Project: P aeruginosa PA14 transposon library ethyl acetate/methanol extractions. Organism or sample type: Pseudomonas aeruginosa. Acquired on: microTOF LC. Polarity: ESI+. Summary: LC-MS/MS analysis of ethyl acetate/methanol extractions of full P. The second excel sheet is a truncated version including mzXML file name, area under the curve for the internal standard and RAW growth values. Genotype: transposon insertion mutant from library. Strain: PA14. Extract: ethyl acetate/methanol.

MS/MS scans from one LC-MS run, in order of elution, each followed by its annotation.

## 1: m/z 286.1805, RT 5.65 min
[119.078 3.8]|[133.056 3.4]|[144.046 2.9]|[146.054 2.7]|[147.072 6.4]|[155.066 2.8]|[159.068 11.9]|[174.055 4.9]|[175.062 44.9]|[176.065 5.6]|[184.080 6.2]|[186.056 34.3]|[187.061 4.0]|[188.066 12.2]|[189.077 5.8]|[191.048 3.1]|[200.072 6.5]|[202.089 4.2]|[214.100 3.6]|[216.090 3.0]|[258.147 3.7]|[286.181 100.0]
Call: Likely formula C18H23NO2 ([M+H]+, ion C18H24NO2+). Likely class: Quinolines and derivatives. Confidence 0.91.
Candidates for C18H23NO2 [M+H]+, with the chance of each: 1-hydroxy-2-(non-1-en-1-yl)quinolin-4-one, CCCCCCCC=Cc1cc(=O)c2ccccc2n1O, p=30%; CCCCCCCC=Cc1[nH]c2ccccc2c(=O)c1O (in silico), p=12%; none of these, p=58%
Peaks: 144.046 C9H6NO+ (C9H18O lost); 174.055 C10H8NO2+ (C8H16 lost); 186.056 C11H8NO2+ (C7H16 lost); 200.072 C12H10NO2+ (C6H14 lost); 202.089 C12H12NO2+ (C6H12 lost); 258.147 C16H20NO2+ (C2H4 lost); 286.181 C18H24NO2+ (precursor)

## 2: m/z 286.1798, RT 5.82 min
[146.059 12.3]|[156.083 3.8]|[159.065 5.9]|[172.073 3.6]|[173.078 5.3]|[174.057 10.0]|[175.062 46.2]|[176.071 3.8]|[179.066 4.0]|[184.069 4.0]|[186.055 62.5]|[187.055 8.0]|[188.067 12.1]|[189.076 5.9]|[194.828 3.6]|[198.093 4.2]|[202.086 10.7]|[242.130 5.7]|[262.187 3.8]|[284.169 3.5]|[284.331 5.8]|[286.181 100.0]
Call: Likely formula C18H23NO2 ([M+H]+, ion C18H24NO2+). Likely class: Quinolines and derivatives. Confidence 0.92.
Candidates for C18H23NO2 [M+H]+, with the chance of each: 1-hydroxy-2-(non-1-en-1-yl)quinolin-4-one, CCCCCCCC=Cc1cc(=O)c2ccccc2n1O, p=30%; CCCCCCCC=Cc1[nH]c2ccccc2c(=O)c1O (in silico), p=12%; none of these, p=58%
Peaks: 146.059 C9H8NO+ (C9H16O lost); 174.057 C10H8NO2+ (C8H16 lost); 176.071 C10H10NO2+ (C8H14 lost); 186.055 C11H8NO2+ (C7H16 lost); 198.093 C13H12NO+ (C5H12O lost); 202.086 C12H12NO2+ (C6H12 lost); 286.181 C18H24NO2+ (precursor)

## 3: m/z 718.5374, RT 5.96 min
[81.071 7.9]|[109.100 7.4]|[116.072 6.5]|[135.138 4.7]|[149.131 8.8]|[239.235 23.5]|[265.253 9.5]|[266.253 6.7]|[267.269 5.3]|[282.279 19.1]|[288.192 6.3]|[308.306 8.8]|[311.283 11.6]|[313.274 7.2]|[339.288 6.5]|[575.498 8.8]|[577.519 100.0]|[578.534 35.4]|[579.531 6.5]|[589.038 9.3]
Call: Likely formula C39H76NO8P ([M+H]+, ion C39H77NO8P+). Likely class: Glycerophospholipids. Confidence 0.99.
Peaks: 81.071 C6H9+; 109.100 C8H13+; 116.072 C5H10NO2+; 149.131 C11H17+; 239.235 C16H31O+; 265.253 C18H33O+; 267.269 C18H35O+; 282.279 C18H36NO+; 313.274 C19H37O3+; 339.288 C21H39O3+; 577.519 C37H69O4+ (C2H8NO4P lost); 578.534 C33H73NO4P+ (C6H4O4 lost)

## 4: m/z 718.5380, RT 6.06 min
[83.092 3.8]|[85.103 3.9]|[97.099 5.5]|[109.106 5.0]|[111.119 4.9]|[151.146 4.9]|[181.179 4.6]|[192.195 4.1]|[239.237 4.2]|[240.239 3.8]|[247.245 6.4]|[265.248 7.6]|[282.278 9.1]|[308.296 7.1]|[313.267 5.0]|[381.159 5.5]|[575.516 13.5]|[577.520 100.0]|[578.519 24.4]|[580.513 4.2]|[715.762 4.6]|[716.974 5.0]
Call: The ion is C39H77NO8P+. Likely class: Glycerophospholipids. Confidence 1.00.
Peaks: 97.099 C7H13+; 239.237 C16H31O+; 247.245 C18H31+; 282.278 C18H36NO+; 308.296 C20H38NO+; 575.516 C34H72O4P+ (C5H5NO4 lost); 577.520 C37H69O4+ (C2H8NO4P lost); 580.513 C32H71NO5P+ (C7H6O3 lost)

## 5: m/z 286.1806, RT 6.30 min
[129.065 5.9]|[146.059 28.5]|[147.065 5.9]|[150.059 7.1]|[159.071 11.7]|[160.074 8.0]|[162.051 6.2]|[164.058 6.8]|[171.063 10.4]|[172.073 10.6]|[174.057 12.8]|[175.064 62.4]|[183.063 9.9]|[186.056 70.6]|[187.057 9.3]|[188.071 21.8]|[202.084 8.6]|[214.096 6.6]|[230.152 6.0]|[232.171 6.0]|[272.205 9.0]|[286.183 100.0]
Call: Likely formula C18H23NO2 ([M+H]+, ion C18H24NO2+). Likely class: Quinolines and derivatives. Confidence 0.90.
Candidates for C18H23NO2 [M+H]+, with the chance of each: 1-hydroxy-2-(non-1-en-1-yl)quinolin-4-one, CCCCCCCC=Cc1cc(=O)c2ccccc2n1O, p=30%; CCCCCCCC=Cc1[nH]c2ccccc2c(=O)c1O (in silico), p=12%; none of these, p=58%
Peaks: 146.059 C9H8NO+ (C9H16O lost); 160.074 C10H10NO+ (C8H14O lost); 186.056 C11H8NO2+ (C7H16 lost); 188.071 C11H10NO2+ (C7H14 lost); 202.084 C12H12NO2+ (C6H12 lost); 230.152 C15H20NO+ (C3H4O lost); 232.171 C15H22NO+ (C3H2O lost); 286.183 C18H24NO2+ (precursor)

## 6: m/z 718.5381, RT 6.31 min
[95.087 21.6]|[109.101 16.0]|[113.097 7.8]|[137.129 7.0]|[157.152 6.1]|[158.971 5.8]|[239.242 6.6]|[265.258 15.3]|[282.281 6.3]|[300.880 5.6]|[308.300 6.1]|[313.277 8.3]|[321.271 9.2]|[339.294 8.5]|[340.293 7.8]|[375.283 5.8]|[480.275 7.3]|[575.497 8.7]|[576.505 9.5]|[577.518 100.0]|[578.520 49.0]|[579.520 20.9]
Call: The ion is C39H77NO8P+. Likely class: Glycerophospholipids. Confidence 0.96.
Peaks: 109.101 C8H13+; 113.097 C7H13O+; 282.281 C18H36NO+; 480.275 C22H43NO8P+; 577.518 C37H69O4+ (C2H8NO4P lost)

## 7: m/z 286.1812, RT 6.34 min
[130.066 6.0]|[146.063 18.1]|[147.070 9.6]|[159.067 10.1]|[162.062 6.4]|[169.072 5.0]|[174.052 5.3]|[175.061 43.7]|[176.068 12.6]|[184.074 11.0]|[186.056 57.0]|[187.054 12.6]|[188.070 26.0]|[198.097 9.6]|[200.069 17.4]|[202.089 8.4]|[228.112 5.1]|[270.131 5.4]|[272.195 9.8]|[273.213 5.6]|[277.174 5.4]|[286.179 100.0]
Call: Likely formula C18H23NO2 ([M+H]+, ion C18H24NO2+). Likely class: Quinolines and derivatives. Confidence 0.90.
Candidates for C18H23NO2 [M+H]+, with the chance of each: 1-hydroxy-2-(non-1-en-1-yl)quinolin-4-one, CCCCCCCC=Cc1cc(=O)c2ccccc2n1O, p=30%; CCCCCCCC=Cc1[nH]c2ccccc2c(=O)c1O (in silico), p=12%; none of these, p=58%
Peaks: 130.066 C9H8N+ (C9H16O2 lost); 176.068 C10H10NO2+ (C8H14 lost); 184.074 C12H10NO+ (C6H14O lost); 186.056 C11H8NO2+ (C7H16 lost); 188.070 C11H10NO2+ (C7H14 lost); 200.069 C12H10NO2+ (C6H14 lost); 286.179 C18H24NO2+ (precursor)

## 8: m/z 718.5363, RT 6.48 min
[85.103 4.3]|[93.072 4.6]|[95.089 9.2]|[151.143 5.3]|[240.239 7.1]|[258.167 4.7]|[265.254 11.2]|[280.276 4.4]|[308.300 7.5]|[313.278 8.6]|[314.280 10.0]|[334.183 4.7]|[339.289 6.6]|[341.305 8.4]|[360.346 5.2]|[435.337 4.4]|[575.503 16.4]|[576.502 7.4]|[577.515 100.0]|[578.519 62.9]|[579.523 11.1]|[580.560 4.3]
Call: The ion is C39H77NO8P+. Likely class: Glycerophospholipids. Confidence 1.00.
Peaks: 85.103 C6H13+; 258.167 C13H24NO4+; 265.254 C18H33O+; 339.289 C21H39O3+; 341.305 C21H41O3+; 360.346 C21H46NO3+; 575.503 C37H67O4+ (C2H10NO4P lost); 576.502 C36H66NO4+ (C3H11O4P lost); 577.515 C37H69O4+ (C2H8NO4P lost)

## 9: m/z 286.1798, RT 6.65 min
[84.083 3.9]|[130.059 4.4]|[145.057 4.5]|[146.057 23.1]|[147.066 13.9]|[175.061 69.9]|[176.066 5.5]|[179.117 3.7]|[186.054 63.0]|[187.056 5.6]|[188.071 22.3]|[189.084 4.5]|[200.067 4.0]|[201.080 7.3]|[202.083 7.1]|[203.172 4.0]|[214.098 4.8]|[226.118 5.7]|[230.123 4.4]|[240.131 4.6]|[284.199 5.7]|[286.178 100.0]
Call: Likely formula C18H23NO2 ([M+H]+, ion C18H24NO2+). Likely class: Quinolines and derivatives. Confidence 0.93.
Candidates for C18H23NO2 [M+H]+, with the chance of each: 1-hydroxy-2-(non-1-en-1-yl)quinolin-4-one, CCCCCCCC=Cc1cc(=O)c2ccccc2n1O, p=30%; CCCCCCCC=Cc1[nH]c2ccccc2c(=O)c1O (in silico), p=12%; none of these, p=58%
Peaks: 186.054 C11H8NO2+ (C7H16 lost); 188.071 C11H10NO2+ (C7H14 lost); 286.178 C18H24NO2+ (precursor)

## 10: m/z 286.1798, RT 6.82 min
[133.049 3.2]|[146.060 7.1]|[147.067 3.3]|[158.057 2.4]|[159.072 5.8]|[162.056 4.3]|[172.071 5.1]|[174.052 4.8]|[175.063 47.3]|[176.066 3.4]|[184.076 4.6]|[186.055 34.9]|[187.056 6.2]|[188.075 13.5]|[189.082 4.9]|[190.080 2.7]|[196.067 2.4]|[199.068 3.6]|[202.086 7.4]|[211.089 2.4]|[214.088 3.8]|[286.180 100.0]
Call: Likely formula C18H23NO2 ([M+H]+, ion C18H24NO2+). Likely class: Quinolines and derivatives. Confidence 0.92.
Candidates for C18H23NO2 [M+H]+, with the chance of each: 1-hydroxy-2-(non-1-en-1-yl)quinolin-4-one, CCCCCCCC=Cc1cc(=O)c2ccccc2n1O, p=30%; CCCCCCCC=Cc1[nH]c2ccccc2c(=O)c1O (in silico), p=12%; none of these, p=58%
Peaks: 146.060 C9H8NO+ (C9H16O lost); 162.056 C9H8NO2+ (C9H16 lost); 184.076 C12H10NO+ (C6H14O lost); 186.055 C11H8NO2+ (C7H16 lost); 202.086 C12H12NO2+ (C6H12 lost); 214.088 C13H12NO2+ (C5H12 lost); 286.180 C18H24NO2+ (precursor)

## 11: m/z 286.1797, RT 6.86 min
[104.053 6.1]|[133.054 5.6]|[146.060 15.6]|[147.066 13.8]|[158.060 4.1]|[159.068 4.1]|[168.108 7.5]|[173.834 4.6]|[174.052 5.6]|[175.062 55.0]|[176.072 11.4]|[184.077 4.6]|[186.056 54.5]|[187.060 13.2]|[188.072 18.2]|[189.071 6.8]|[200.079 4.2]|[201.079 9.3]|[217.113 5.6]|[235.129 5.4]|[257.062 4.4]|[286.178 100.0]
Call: Likely formula C18H23NO2 ([M+H]+, ion C18H24NO2+). Likely class: Quinolines and derivatives. Confidence 0.92.
Candidates for C18H23NO2 [M+H]+, with the chance of each: 1-hydroxy-2-(non-1-en-1-yl)quinolin-4-one, CCCCCCCC=Cc1cc(=O)c2ccccc2n1O, p=30%; CCCCCCCC=Cc1[nH]c2ccccc2c(=O)c1O (in silico), p=12%; none of these, p=58%
Peaks: 146.060 C9H8NO+ (C9H16O lost); 158.060 C10H8NO+ (C8H16O lost); 176.072 C10H10NO2+ (C8H14 lost); 184.077 C12H10NO+ (C6H14O lost); 186.056 C11H8NO2+ (C7H16 lost); 188.072 C11H10NO2+ (C7H14 lost); 286.178 C18H24NO2+ (precursor)

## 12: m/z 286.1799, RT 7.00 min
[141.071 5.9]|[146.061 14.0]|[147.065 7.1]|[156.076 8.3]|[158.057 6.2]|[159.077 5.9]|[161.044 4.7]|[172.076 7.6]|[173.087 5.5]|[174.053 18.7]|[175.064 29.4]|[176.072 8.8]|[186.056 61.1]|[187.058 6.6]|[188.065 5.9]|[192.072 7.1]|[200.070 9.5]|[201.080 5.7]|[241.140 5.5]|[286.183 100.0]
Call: Likely formula C18H23NO2 ([M+H]+, ion C18H24NO2+). Likely class: Quinolines and derivatives. Confidence 0.93.
Candidates for C18H23NO2 [M+H]+, with the chance of each: 1-hydroxy-2-(non-1-en-1-yl)quinolin-4-one, CCCCCCCC=Cc1cc(=O)c2ccccc2n1O, p=30%; CCCCCCCC=Cc1[nH]c2ccccc2c(=O)c1O (in silico), p=12%; none of these, p=58%
Peaks: 141.071 C11H9+ (C7H15NO2 lost); 146.061 C9H8NO+ (C9H16O lost); 172.076 C11H10NO+ (C7H14O lost); 176.072 C10H10NO2+ (C8H14 lost); 186.056 C11H8NO2+ (C7H16 lost); 200.070 C12H10NO2+ (C6H14 lost); 286.183 C18H24NO2+ (precursor)
